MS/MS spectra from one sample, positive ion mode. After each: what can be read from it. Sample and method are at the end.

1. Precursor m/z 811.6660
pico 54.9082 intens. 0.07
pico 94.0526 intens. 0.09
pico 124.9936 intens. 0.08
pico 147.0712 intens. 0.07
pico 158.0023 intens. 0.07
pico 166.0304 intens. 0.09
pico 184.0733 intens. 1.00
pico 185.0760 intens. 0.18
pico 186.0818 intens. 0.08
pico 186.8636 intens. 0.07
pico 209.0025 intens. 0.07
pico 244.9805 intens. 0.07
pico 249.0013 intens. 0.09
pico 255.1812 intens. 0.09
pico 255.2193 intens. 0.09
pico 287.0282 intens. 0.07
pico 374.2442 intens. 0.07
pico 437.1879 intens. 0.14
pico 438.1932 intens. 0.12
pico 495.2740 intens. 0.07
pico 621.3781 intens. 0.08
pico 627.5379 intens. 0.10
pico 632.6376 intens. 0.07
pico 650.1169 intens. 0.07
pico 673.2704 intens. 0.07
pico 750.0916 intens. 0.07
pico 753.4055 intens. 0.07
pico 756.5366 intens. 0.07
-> sphingomyelin; SM 42:3;O2; C47H91N2O6P; [M+H]+. It comes off at 6.7 min.
Peaks: m/z 374.2442 C19H37NO4P+

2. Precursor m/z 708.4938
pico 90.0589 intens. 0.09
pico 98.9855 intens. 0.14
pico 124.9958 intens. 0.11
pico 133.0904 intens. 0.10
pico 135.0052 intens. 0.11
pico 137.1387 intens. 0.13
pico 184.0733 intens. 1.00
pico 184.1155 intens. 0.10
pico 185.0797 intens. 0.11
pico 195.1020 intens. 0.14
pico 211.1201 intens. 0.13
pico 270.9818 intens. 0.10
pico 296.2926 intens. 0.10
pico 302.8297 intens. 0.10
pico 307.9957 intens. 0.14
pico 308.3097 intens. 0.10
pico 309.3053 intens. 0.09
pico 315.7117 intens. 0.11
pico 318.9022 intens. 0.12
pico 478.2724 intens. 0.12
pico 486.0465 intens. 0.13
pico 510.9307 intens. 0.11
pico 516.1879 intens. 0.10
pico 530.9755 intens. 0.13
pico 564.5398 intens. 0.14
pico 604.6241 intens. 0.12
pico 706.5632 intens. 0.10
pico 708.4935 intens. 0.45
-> Lipid: PC O-32:6 (C40H70NO7P, [M+H]+). It comes off at 7.8 min.
Peaks: m/z 185.0797 C9H13O4+; m/z 195.1020 C11H15O3+; m/z 211.1201 C11H17NO3+•; m/z 296.2926 C19H38NO+; m/z 478.2724 C26H41NO5P+; m/z 708.4935 C40H71NO7P+ (precursor)

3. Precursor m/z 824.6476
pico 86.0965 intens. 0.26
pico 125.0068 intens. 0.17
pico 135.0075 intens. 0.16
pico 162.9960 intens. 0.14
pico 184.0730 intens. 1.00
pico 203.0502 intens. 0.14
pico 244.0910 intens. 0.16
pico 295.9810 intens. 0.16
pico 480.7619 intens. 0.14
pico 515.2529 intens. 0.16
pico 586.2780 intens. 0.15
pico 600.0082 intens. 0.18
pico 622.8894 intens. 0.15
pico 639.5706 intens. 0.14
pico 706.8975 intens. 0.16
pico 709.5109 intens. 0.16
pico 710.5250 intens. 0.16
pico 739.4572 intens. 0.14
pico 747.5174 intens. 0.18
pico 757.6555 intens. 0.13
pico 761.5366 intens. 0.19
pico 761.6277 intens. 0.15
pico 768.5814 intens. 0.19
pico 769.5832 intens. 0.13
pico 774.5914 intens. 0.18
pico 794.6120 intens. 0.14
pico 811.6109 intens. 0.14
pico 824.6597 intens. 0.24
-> Lipid: PC O-40:4 (C48H90NO7P, [M+H]+). It comes off at 7.7 min.
Peaks: m/z 86.0965 C5H12N+; m/z 639.5706 C43H75O3+; m/z 710.5250 C41H75O7P+•; m/z 774.5914 C47H83O6P+•; m/z 824.6597 C48H91NO7P+ (precursor)

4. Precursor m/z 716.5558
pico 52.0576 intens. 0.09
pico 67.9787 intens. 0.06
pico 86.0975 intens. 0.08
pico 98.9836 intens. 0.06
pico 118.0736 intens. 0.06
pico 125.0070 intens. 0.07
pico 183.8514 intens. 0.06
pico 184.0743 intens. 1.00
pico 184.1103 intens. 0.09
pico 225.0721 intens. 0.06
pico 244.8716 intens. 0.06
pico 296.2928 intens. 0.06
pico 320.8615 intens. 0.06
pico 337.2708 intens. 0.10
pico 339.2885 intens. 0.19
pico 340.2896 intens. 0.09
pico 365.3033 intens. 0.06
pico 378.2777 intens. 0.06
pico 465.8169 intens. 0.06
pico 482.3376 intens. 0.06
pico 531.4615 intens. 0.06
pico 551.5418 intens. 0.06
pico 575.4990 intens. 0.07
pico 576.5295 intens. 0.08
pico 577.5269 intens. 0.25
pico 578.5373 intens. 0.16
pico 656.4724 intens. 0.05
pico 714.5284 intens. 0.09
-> Level 3: PC O-32:2 | C40H78NO7P | [M+H]+. It comes off at 8.7 min.
Peaks: m/z 86.0975 C5H12N+; m/z 98.9836 H4O4P+; m/z 184.1103 C6H19NO3P+; m/z 296.2928 C19H38NO+; m/z 339.2885 C21H39O3+; m/z 365.3033 C23H41O3+; m/z 551.5418 C36H71O3+

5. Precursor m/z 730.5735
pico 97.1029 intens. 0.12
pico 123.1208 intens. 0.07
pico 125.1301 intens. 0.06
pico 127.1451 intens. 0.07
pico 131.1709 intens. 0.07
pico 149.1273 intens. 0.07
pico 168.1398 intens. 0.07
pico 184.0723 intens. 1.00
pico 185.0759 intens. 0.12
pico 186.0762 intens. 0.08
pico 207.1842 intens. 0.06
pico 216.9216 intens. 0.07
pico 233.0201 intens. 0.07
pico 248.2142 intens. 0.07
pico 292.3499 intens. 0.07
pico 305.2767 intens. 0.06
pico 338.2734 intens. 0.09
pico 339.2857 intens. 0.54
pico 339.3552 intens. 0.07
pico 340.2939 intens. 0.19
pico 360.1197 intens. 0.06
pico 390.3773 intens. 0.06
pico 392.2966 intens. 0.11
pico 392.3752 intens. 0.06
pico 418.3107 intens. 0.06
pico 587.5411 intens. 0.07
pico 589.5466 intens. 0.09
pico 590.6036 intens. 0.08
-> Ion formula C41H81NO7P+; adduct and structure open. Class: Glycerophospholipids. It comes off at 9.9 min.
Peaks: m/z 233.0201 C8H10O6P+; m/z 392.2966 C27H38NO+; m/z 418.3107 C22H45NO4P+; m/z 587.5411 C39H71O3+

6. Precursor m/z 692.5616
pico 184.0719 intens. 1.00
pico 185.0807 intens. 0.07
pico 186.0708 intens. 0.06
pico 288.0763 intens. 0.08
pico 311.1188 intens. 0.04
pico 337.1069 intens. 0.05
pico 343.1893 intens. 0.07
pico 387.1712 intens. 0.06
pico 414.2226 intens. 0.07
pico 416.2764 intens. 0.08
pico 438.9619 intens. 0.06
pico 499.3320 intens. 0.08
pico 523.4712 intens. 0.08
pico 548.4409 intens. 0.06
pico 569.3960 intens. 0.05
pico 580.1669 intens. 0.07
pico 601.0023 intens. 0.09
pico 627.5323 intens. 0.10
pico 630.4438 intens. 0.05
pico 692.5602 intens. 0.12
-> ether phosphatidylcholine; PC O-30:0; C38H78NO7P; [M+H]+. It comes off at 8.6 min.
Peaks: m/z 185.0807 C9H13O4+; m/z 416.2764 C18H43NO7P+; m/z 523.4712 C33H63O4+; m/z 548.4409 C30H63NO5P+; m/z 692.5602 C38H79NO7P+ (precursor)

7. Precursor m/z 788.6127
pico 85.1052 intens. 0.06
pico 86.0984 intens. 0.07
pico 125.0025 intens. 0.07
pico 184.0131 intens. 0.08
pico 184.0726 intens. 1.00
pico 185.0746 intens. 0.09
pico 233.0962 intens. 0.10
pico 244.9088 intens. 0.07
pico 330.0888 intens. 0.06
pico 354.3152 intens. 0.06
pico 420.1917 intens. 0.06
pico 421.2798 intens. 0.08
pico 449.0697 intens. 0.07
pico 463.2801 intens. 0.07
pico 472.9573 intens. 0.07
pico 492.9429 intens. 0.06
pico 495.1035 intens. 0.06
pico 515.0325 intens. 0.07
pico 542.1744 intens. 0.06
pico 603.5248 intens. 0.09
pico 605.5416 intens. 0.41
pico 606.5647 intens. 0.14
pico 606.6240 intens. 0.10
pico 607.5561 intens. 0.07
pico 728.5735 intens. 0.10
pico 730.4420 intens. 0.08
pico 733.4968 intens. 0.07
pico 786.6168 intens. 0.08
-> [M+H]+ of PC 36:1, C44H86NO8P (rule-based lipid annotation). It comes off at 6.8 min.
Peaks: m/z 233.0962 C17H13O+; m/z 354.3152 C25H40N+; m/z 463.2801 C23H44O7P+; m/z 606.5647 C42H72NO+

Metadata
Sample origin: Homo sapiens
Instrument: maXis
Material: mouth rinse
Method: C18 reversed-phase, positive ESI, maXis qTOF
Study: Cross Sectional CF Sputum Samples
Tags: cystic fibrosis, sputum
